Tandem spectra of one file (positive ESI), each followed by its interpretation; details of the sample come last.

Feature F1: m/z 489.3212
**LARGE, above 15% of base peak** 161.1326 [C12H17+],173.1325 [C13H17+],159.1169 [C12H15+],133.1012,145.1012 [C11H13+],119.0856 [C9H11+],187.1481 [C14H19+],95.0855 [C7H11+],131.0855 [C10H11+],157.1013 [C12H13+],107.0856,171.1169 [C13H15+],185.1324 [C14H17+],147.1168 [C11H15+],175.1481 [C13H19+],189.1273 [C13H17O+],105.0699 [C8H9+],81.0700,453.3004 [C29H41O4+ (2 H2O lost)],425.3056,121.1012,229.1589 [C16H21O+],199.1480 [C15H19+],135.1168 [C10H15+],443.3154 [C28H43O4+ (CH2O2 lost)],205.1225,93.0700 [C7H9+]
**SMALL, below 15%** 177.1274 [C12H17O+],109.1012 [C8H13+],223.1323 [C13H19O3+],201.1639 [C15H21+],219.1381 [C14H19O2+],407.2942 [C28H39O2+ (CH6O4 lost)],189.1637 [C14H21+],201.1273 [C14H17O+],215.1434
What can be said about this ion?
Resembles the [M+H-H2O]+ spectrum of Arjungenin (CC1(C)CCC2(C(=O)O)CCC3(C)C(=CCC4C5(C)CC(O)C(O)C(C)(CO)C5CCC43C)C2C1O, m/z 487.3418); the precursor differs by +O -CH2. That gives C29H45O6+. Treat the relationship as a lead only. Retention time: 214 s.

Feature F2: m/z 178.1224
**LARGE, above 15% of base peak** 178.1227 [C11H16NO+ precursor],119.0492 [C8H7O+ (C3H9N lost)],58.0656 [C3H8N+]
**SMALL, below 15%** 91.0542 [C7H7+ (C4H9NO lost)],120.0526,145.0285,59.0734,121.1010,117.0335,81.0701,93.0699,133.1012
What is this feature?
Composition C11H16NO+; not identified further. Class: Benzene and substituted derivatives. Estimated probability 1.00. Retention time: 228 s.
Chance of each structure for C11H16NO [M]+: 0.34 (3-formylphenyl)methyl-trimethylazanium, C[N+](C)(C)Cc1cccc(C=O)c1 | 0.27 (2-formylphenyl)methyl-trimethylazanium, C[N+](C)(C)Cc1ccccc1C=O | 0.16 trimethyl(phenacyl)azanium, C[N+](C)(C)CC(=O)c1ccccc1 | 0.04 (4-formylphenyl)methyl-trimethylazanium, C[N+](C)(C)Cc1ccc(C=O)cc1 | 0.19 not listed

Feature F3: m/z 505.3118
**LARGE, above 15% of base peak** 173.1326 [C13H17+],191.1429 [C13H19O+],159.1170 [C12H15+],95.0856 [C7H11+],175.1481 [C13H19+],147.1168 [C11H15+],107.0855 [C8H11+],133.1012,121.1012,187.1481 [C14H19+],145.1012 [C11H13+],119.0855 [C9H11+],161.1326 [C12H17+],149.1325 [C11H17+],185.1325 [C14H17+],209.1536 [C13H21O2+],109.1012 [C8H13+],425.3055 [C28H41O3+ (CH4O4 lost)],81.0701 [C6H9+],233.1534 [C15H21O2+],171.1168 [C13H15+],355.2638 [C24H35O2+],157.1014 [C12H13+],177.1276 [C12H17O+],489.3210,199.1480 [C15H19+],105.0699 [C8H9+],469.2902,193.1588 [C13H21O+],93.0699 [C7H9+],205.1587 [C14H21O+],217.1588 [C15H21O+],135.1168 [C10H15+],131.0855 [C10H11+],407.2941 [C28H39O2+ (CH6O5 lost)],111.0805 [C7H11O+]
What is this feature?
C29H45O7+; most likely C29H44O7 as [M+H]+. No structure assigned. Estimated probability 0.96. Retention time: 237 s.

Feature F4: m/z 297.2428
**LARGE, above 15% of base peak** 95.0856 [C7H11+],81.0700 [C6H9+],279.2314 [C18H31O2+ (H2O lost)],67.0546 [C5H7+],145.1012 [C11H13+],113.0961 [C7H13O+],109.1012 [C8H13+],251.1794,93.0699 [C7H9+],85.1013 [C6H13+],121.1012,261.2211 [C18H29O+ (2 H2O lost)],123.1168 [C9H15+],133.1013,107.0856 [C8H11+],69.0702 [C5H9+],131.0854 [C10H11+],147.1166 [C11H15+],149.1324 [C11H17+],280.2355,195.1168,79.0543 [C6H7+],135.1165 [C10H15+],97.1013 [C7H13+],119.0857 [C9H11+],57.0704 [C4H9+],105.0700 [C8H9+],243.2101 [C18H27+ (3 H2O lost)]
**SMALL, below 15%** 137.1323 [C10H17+],83.0858 [C6H11+],173.1323,99.0804 [C6H11O+],161.1328 [C12H17+],159.1169 [C12H15+],55.0547 [C4H7+],224.1240
Identity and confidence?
Composition C18H33O3+; not identified further. Estimated probability 1.00. Retention time: 238 s.

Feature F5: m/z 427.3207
**LARGE, above 15% of base peak** 107.0856 [C8H11+],95.0856 [C7H11+],171.1169 [C13H15+],161.1326 [C12H17+],121.1011,81.0700 [C6H9+],159.1170 [C12H15+],175.1481 [C13H19+],247.1691 [C16H23O2+],147.1169 [C11H15+],173.1327 [C13H17+],187.1482 [C14H19+],119.0856 [C9H11+],133.1012,105.0699 [C8H9+],409.3078,93.0700 [C7H9+],149.1326 [C11H17+],109.1013 [C8H13+],427.3203 [C28H43O3+ precursor],145.1012 [C11H13+],261.1846 [C17H25O2+],157.1015 [C12H13+],179.1431 [C12H19O+],135.1167 [C10H15+],211.1483 [C16H19+],97.0649,185.1325 [C14H17+],243.1743 [C17H23O+],163.1482,191.1432 [C13H19O+],165.1277 [C11H17O+],199.1483 [C15H19+],183.1168 [C14H15+],201.1637 [C15H21+],229.1586 [C16H21O+]
Best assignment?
Level 3: related to the [M+H-H2O]+ ion of 9-acetyl-17-hydroxy-10,14-dimethyl-20-oxahexacyclo[11.9.0.0<2,10>.0<4,9>.0<14, 19>.0<19,21>]docosane, CC(=O)C12CCCCC1CC1C3CC4OC45CC(O)CCC5(C)C3CCC12C, with +C3H6O (+58.0419 Da). Ion formula C28H43O3+. The scaffold is a hypothesis. Retention time: 250 s.

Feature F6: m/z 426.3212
**LARGE, above 15% of base peak** 355.2633 [C24H35O2+ (H9NO3 lost)],373.2737 [C24H37O3+ (2 H2O + NH3 lost)],356.2665
**SMALL, below 15%** 374.2769,84.0809,337.2522 [C24H33O+ (H11NO4 lost)],159.1169 [C12H15+],213.1637 [C16H21+],245.1533,145.1012 [C11H13+],319.2419,199.1480 [C15H19+],147.1168 [C11H15+],161.1326,81.0701,95.0855,133.1012,227.1436,107.0855,119.0854,121.1012,227.1791,105.0699,173.1322,209.1330,185.1323,247.1690,241.1949,135.1166,93.0699,131.0854,338.2562,215.1796,109.1011,261.1845,101.0597
Which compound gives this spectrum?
Composition C24H44NO5+; not identified further. Class: Steroids and steroid derivatives. Estimated probability 1.00. Retention time: 221 s.

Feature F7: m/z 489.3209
**LARGE, above 15% of base peak** 191.1430 [C13H19O+],175.1481 [C13H19+],173.1325 [C13H17+],193.1586 [C13H21O+],187.1481 [C14H19+],161.1325 [C12H17+],407.2946 [C28H39O2+ (CH6O4 lost)],119.0855 [C9H11+],159.1170 [C12H15+],147.1168 [C11H15+],95.0856 [C7H11+],149.1325 [C11H17+],133.1012,145.1012 [C11H13+],209.1535 [C13H21O2+],107.0855 [C8H11+],121.1012,111.0805 [C7H11O+],425.3053 [C28H41O3+ (CH2O2 + H2O lost)],81.0701 [C6H9+],163.1482 [C12H19+],105.0698 [C8H9+],233.1535 [C15H21O2+],109.1012 [C8H13+],217.1589 [C15H21O+],205.1588 [C14H21O+],135.1168 [C10H15+],201.1637 [C15H21+],408.2977,389.2844 [C28H37O+],131.0855 [C10H11+],93.0699 [C7H9+]
**SMALL, below 15%** 185.1323 [C14H17+],199.1481 [C15H19+],203.1431 [C14H19O+],215.1434 [C15H19O+]
Annotation?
Composition C29H45O6+; not identified further. Estimated probability 0.99. Retention time: 241 s.

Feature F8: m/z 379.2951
**LARGE, above 15% of base peak** 379.2952 [C22H39N2O3+ precursor],72.0811 [C4H10N+],361.2849 [C22H37N2O2+ (H2O lost)]
**SMALL, below 15%** 344.2581 [C22H34NO2+ (H2O + NH3 lost)],362.2668,95.0855 [C7H11+],81.0701 [C6H9+],67.0546 [C5H7+],109.1013 [C8H13+],70.0654 [C4H8N+],93.0699 [C7H9+],245.1901 [C17H25O+],255.1742,363.2722,69.0703 [C5H9+],345.2624,113.0597 [C6H9O2+],119.0855 [C9H11+],107.0856 [C8H11+],133.1012,227.1801,79.0544 [C6H7+],121.1013,97.0649 [C6H9O+],194.1171 [C11H16NO2+],263.2000 [C17H27O2+],152.1068 [C9H14NO+],89.1074 [C4H13N2+],131.0856 [C10H11+],154.0863 [C8H12NO2+],273.1849,171.1165 [C13H15+],203.1794 [C15H23+],149.1323 [C11H17+],147.0806 [C10H11O+],98.0601 [C5H8NO+]
Best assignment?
C22H39N2O3+; most likely C22H38N2O3 as [M+H]+. No structure assigned. Estimated probability 0.84. Retention time: 231 s.

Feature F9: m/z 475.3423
**LARGE, above 15% of base peak** 161.1326 [C12H17+],119.0855 [C9H11+],95.0855 [C7H11+],219.1744 [C15H23O+],439.3205 [C29H43O3+ (2 H2O lost)],107.0855 [C8H11+],201.1638 [C15H21+],133.1012,159.1169 [C12H15+],109.1012 [C8H13+],145.1011 [C11H13+],457.3315 [C29H45O4+ (H2O lost)],175.1481 [C13H19+],121.1012,173.1326 [C13H17+],205.1590,187.1481 [C14H19+],81.0700 [C6H9+],147.1168 [C11H15+],215.1796,189.1637 [C14H21+],105.0699 [C8H9+],331.2265,135.1168 [C10H15+],440.3242,149.1326 [C11H17+],191.1431 [C13H19O+],125.0961,123.1168,93.0699 [C7H9+],163.1481 [C12H19+],193.1587 [C13H21O+],263.1638,131.0855 [C10H11+],199.1481 [C15H19+],421.3105 [C29H41O2+ (3 H2O lost)]
Identity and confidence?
Level 3: related to the [M+H]+ ion of ilexgeninA, CC1CCC2(C(=O)O)CCC3(C)C(=CCC4C5(C)CCC(O)C(C)(C(=O)O)C5CCC43C)C2C1(C)O, with -CO (-27.9949 Da). Ion C29H47O5+, neutral C29H46O5. The formula is firmer than the structure. Retention time: 244 s.

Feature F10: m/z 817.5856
**LARGE, above 15% of base peak** 355.2634 [C24H35O2+],373.2737 [C24H37O3+],356.2668
**SMALL, below 15%** 374.2765,159.1165 [C12H15+],337.2512 [C24H33O+],86.0966,606.0659,199.1486,81.0699,391.2844,319.2398,161.1329,95.0854,145.1013,135.1168,436.3755,242.1549,471.0111,292.2386,103.9575
Identity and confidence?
Composition C48H81O10+; not identified further. Class: Steroids and steroid derivatives. Estimated probability 1.00. Retention time: 247 s.
Chance of each structure for C24H40O5 [2M+H]+: 0.30 cholic acid, CC(CCC(=O)O)C1CCC2C3C(O)CC4CC(O)CCC4(C)C3CC(O)C12C | 0.70 not listed

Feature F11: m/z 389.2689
**LARGE, above 15% of base peak** 353.2477 [C24H33O2+ (2 H2O lost)],335.2366 [C24H31O+ (3 H2O lost)],371.2582 [C24H35O3+ (H2O lost)],147.1168 [C11H15+],159.1170 [C12H15+],389.2685 [C24H37O4+ precursor],354.2512,135.1168 [C10H15+],95.0855 [C7H11+],189.1275 [C13H17O+],145.1013 [C11H13+],107.0856 [C8H11+],121.1012,336.2401,81.0701 [C6H9+],343.2630 [C23H35O2+ (CH2O2 lost)],161.1326 [C12H17+],119.0856 [C9H11+],133.1011,177.1274 [C12H17O+],105.0699 [C8H9+],93.0699 [C7H9+],229.1588 [C16H21O+],175.1119 [C12H15O+],211.1480 [C16H19+],109.1012 [C8H13+],195.1375 [C12H19O2+]
**SMALL, below 15%** 157.1013 [C12H13+],171.1168 [C13H15+],325.2525 [C23H33O+ (CH2O2 + H2O lost)],372.2612,181.1224 [C11H17O2+],163.1117 [C11H15O+],197.1324 [C15H17+],131.0856 [C10H11+],173.1324 [C13H17+]
What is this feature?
Composition C24H37O4+; not identified further. Class: Steroids and steroid derivatives. Estimated probability 1.00. Retention time: 251 s.

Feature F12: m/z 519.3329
**LARGE, above 15% of base peak** 173.1325 [C13H17+],175.1482 [C13H19+],145.1012 [C11H13+],159.1169 [C12H15+],119.0856 [C9H11+],187.1481 [C14H19+],171.1167 [C13H15+],189.1275 [C13H17O+],95.0855 [C7H11+],133.1010,191.1429 [C13H19O+],147.1167 [C11H15+],161.0962 [C11H13O+],219.1379 [C14H19O2+],107.0855 [C8H11+],185.1322 [C14H17+],105.0699 [C8H9+],157.1012 [C12H13+],131.0855 [C10H11+],161.1326 [C12H17+],121.1013,199.1482 [C15H19+],215.1441 [C15H19O+],109.1013 [C8H13+],81.0700 [C6H9+],201.1637 [C15H21+],229.1586 [C16H21O+],93.0699 [C7H9+],437.3078,201.1274 [C14H17O+],465.2975,135.1163 [C10H15+],183.1164 [C14H15+],169.1015 [C13H13+],203.1429 [C14H19O+],163.1123 [C11H15O+]
What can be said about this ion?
C30H47O7+; most likely C30H46O7 as [M+H]+. No structure assigned. Estimated probability 0.91. Retention time: 208 s.

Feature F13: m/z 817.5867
**LARGE, above 15% of base peak** 355.2634 [C24H35O2+],373.2737 [C24H37O3+],356.2666
**SMALL, below 15%** 374.2773,337.2520 [C24H33O+],81.0700 [C6H9+],159.1172 [C12H15+],135.1169 [C10H15+],161.1327 [C12H17+],147.1169 [C11H15+],391.2835 [C24H39O4+],319.2422 [C24H31+],245.1535 [C16H21O2+],107.0854 [C8H11+],213.1640 [C16H21+],309.2571 [C23H33+],145.1009 [C11H13+],133.1013,273.1846,313.2153,338.2555,121.1011,199.1481,227.1793,247.1692,105.0699,173.1327,371.2573,93.0699,131.0857,259.1681,372.2614,353.2438,221.1534,119.0858,193.1220
Identity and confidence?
Composition C48H81O10+; not identified further. Class: Steroids and steroid derivatives. Estimated probability 1.00. Retention time: 226 s.
Chance of each structure for C24H40O5 [2M+H]+: 0.30 cholic acid, CC(CCC(=O)O)C1CCC2C3C(O)CC4CC(O)CCC4(C)C3CC(O)C12C | 0.70 not listed

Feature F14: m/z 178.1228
**LARGE, above 15% of base peak** 178.1227 [C11H16NO+ precursor],119.0492 [C8H7O+ (C3H9N lost)],58.0656 [C3H8N+]
**SMALL, below 15%** 91.0543 [C7H7+ (C4H9NO lost)],120.0524,59.0734
Annotation?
Composition C11H16NO+; not identified further. Class: Benzene and substituted derivatives. Estimated probability 1.00. Retention time: 241 s.
Chance of each structure for C11H16NO [M]+: 0.34 (3-formylphenyl)methyl-trimethylazanium, C[N+](C)(C)Cc1cccc(C=O)c1 | 0.27 (2-formylphenyl)methyl-trimethylazanium, C[N+](C)(C)Cc1ccccc1C=O | 0.16 trimethyl(phenacyl)azanium, C[N+](C)(C)CC(=O)c1ccccc1 | 0.04 (4-formylphenyl)methyl-trimethylazanium, C[N+](C)(C)Cc1ccc(C=O)cc1 | 0.19 not listed

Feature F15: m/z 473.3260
**LARGE, above 15% of base peak** 97.0648 [C6H9O+],159.1169 [C12H15+],161.1326 [C12H17+],455.3155 [C29H43O4+ (H2O lost)],397.2739 [C26H37O3+ (C3H8O2 lost)],173.1326 [C13H17+],199.1481 [C15H19+],119.0855 [C9H11+],133.1012,175.1482 [C13H19+],121.1012,145.1012 [C11H13+],157.1012 [C12H13+],437.3049 [C29H41O3+ (2 H2O lost)],217.1589 [C15H21O+],95.0855 [C7H11+],201.1637 [C15H21+],187.1481 [C14H19+],107.0856 [C8H11+],456.3190,147.1168 [C11H15+],473.3261 [C29H45O5+ precursor],171.1169 [C13H15+],191.1430 [C13H19O+],105.0699 [C8H9+]
**SMALL, below 15%** 398.2773,81.0701 [C6H9+],213.1638 [C16H21+],185.1324 [C14H17+],131.0855 [C10H11+],135.1168 [C10H15+],219.1740 [C15H23O+],93.0699 [C7H9+],219.1386 [C14H19O2+],109.1012 [C8H13+],231.1743 [C16H23O+]
Identity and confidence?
Composition C29H45O5+; not identified further. Estimated probability 1.00. Retention time: 248 s.

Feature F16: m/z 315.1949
**LARGE, above 15% of base peak** 269.1896 [C19H25O+ (CH2O2 lost)],251.1792 [C19H23+ (CH2O2 + H2O lost)],195.1168 [C15H15+],270.1929
**SMALL, below 15%** 315.1955 [C20H27O3+ precursor],252.1826,95.0855 [C7H11+],297.1841 [C20H25O2+ (H2O lost)],81.0701 [C6H9+],175.1118 [C12H15O+],279.2312,213.1275 [C15H17O+],209.1326 [C16H17+],189.1274 [C13H17O+],67.0546 [C5H7+],196.1202,223.1482 [C17H19+ (C3H8O3 lost)],109.1012 [C8H13+],157.1011,279.1745,69.0702,181.1010,183.1171,149.0961,123.1168,107.0855,133.1012,145.1011,169.1011,227.1429,121.1011,113.0960,303.1625,109.0647,298.1878,187.1117
Identity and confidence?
Composition C20H27O3+; not identified further. Class: Prenol lipids. Estimated probability 1.00. Retention time: 238 s.

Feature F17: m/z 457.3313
**LARGE, above 15% of base peak** 161.1326 [C12H17+],95.0855 [C7H11+],119.0856 [C9H11+],107.0855 [C8H11+],133.1012,205.1588 [C14H21O+],159.1169 [C12H15+],109.1012 [C8H13+],219.1744 [C15H23O+],173.1326 [C13H17+],121.1012,145.1012 [C11H13+],201.1637 [C15H21+],175.1481 [C13H19+],81.0700 [C6H9+],187.1482 [C14H19+],147.1168 [C11H15+],105.0699 [C8H9+],189.1637 [C14H21+],135.1167 [C10H15+],149.1326 [C11H17+],93.0699 [C7H9+],439.3216 [C29H43O3+ (H2O lost)],163.1482 [C12H19+],215.1797 [C16H23+],177.1638 [C13H21+],457.3326 [C29H45O4+ precursor],131.0855 [C10H11+],123.1167 [C9H15+],193.1589 [C13H21O+],331.2262 [C21H31O3+],191.1431 [C13H19O+],199.1481 [C15H19+],203.1795 [C15H23+],185.1326 [C14H17+],171.1167 [C13H15+]
Annotation?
Composition C29H45O4+; not identified further. Estimated probability 1.00. Retention time: 243 s.

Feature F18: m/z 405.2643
**LARGE, above 15% of base peak** 387.2530 [C24H35O4+ (H2O lost)],351.2319 [C24H31O2+ (3 H2O lost)],369.2426 [C24H33O3+ (2 H2O lost)],388.2563,333.2209 [C24H29O+ (H8O4 lost)],104.0706,352.2353
**SMALL, below 15%** 370.2462,95.0855 [C7H11+],93.0699 [C7H9+],323.2364 [C23H31O+ (CH6O4 lost)],334.2247,227.1435 [C16H19O+],81.0701 [C6H9+],107.0856 [C8H11+],405.2666 [C24H37O5+ precursor],225.1637 [C17H21+],213.1275 [C15H17O+],119.0856 [C9H11+],109.1013 [C8H13+],219.1749 [C15H23O+],157.1011 [C12H13+],145.1012 [C11H13+],175.1117 [C12H15O+],171.1164 [C13H15+],241.1585 [C17H21O+],223.1482,133.1013,215.1429 [C15H19O+],173.0959 [C12H13O+],105.0692 [C8H9+],123.0805 [C8H11O+],197.1322 [C15H17+],159.1170 [C12H15+],305.2242,86.0602
Best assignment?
C24H37O5+; most likely C24H36O5 as [M+H]+. No structure assigned. Class: Steroids and steroid derivatives. Estimated probability 0.93. Retention time: 225 s.
Chance of each structure for C24H36O5 [M+H]+: 0.24 3alpha,12alpha-Dihydroxy-6-oxo-5beta-chol-7-en-24-oic Acid, CC(CCC(=O)O)C1CCC2C3=CC(=O)C4CC(O)CCC4(C)C3CC(O)C21C | 0.13 2beta,3beta-Dihydroxy-6-oxo-5alpha-chol-7-en-24-oic acid, CC(CCC(=O)O)C1CCC2C3=CC(=O)C4CC(O)C(O)CC4(C)C3CCC21C | 0.11 6,7-diketolithocholic acid, CC(CCC(=O)O)C1CCC2C3C(=O)C(=O)C4CC(O)CCC4(C)C3CCC12C | 0.08 CC(CCC(=O)O)C1CCC2C3C(=CC(=O)C12C)C1(C)CCC(O)CC1CC3O | 0.06 3alpha,11-Dihydroxy-12-oxo-5beta-chol-9(11)-en-24-oic Acid, CC(CCC(=O)O)C1CCC2C3CCC4CC(O)CCC4(C)C3=C(O)C(=O)C12C | 0.38 not listed

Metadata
Species: Mus musculus
Acquired on: Q Exactive
Preparation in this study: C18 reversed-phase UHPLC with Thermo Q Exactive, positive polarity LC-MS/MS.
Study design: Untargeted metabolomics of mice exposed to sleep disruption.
Strain: C57BL/6N
Treatment: sleep disruption (group not specified)
Method: C18 reversed-phase UHPLC, positive mode, Q Exactive
Study: ONR MouseStudy
Keywords: Sleep disruption
Repository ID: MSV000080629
